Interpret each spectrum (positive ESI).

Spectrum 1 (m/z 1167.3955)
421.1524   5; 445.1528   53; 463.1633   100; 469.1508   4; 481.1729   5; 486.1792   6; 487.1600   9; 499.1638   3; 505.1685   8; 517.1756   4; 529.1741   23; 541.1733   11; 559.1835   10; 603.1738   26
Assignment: Not annotated. RT 6.0 min.

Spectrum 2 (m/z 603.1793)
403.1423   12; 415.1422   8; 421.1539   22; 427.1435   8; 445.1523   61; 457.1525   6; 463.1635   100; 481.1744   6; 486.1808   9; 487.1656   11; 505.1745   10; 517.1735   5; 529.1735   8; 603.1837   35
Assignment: No confident match or formula. RT 6.0 min.

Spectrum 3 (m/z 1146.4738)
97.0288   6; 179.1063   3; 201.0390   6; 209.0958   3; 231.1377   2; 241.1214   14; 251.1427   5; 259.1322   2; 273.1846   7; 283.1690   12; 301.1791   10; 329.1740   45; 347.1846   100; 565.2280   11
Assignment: No confident match or formula. RT 6.0 min.

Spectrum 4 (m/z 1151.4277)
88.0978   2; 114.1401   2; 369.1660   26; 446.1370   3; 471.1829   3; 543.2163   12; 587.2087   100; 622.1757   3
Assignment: No annotation. RT 6.0 min.

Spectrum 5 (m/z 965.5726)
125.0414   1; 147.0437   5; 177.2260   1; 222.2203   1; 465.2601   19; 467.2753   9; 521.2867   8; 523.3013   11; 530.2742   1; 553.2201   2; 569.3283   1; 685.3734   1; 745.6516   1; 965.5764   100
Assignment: Unknown. RT 8.1 min.

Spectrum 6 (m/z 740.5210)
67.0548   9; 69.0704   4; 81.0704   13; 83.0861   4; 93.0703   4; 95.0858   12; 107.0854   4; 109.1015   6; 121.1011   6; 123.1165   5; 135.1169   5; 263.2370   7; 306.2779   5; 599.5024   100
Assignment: PE 36:4, C41H74NO8P, [M+H]+; phosphatidylethanolamine by its class-specific fragments. RT 8.4 min.
Peaks:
- 67.0548: C5H7+
- 81.0704: C6H9+
- 93.0703: C7H9+
- 95.0858: C7H11+
- 109.1015: C8H13+
- 121.1011: C9H13+
- 123.1165: C9H15+
- 135.1169: C10H15+
- 263.2370: C18H31O+
- 599.5024: C39H67O4+ loss of C2H8NO4P

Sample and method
Organism: Thunbergia battiscombei
Instrument: Orbitrap Fusion
Study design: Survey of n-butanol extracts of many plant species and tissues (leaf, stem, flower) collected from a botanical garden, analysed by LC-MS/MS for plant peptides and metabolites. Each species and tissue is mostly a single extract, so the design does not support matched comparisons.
Setting: botanical garden, adult live plants
Material: flower
Data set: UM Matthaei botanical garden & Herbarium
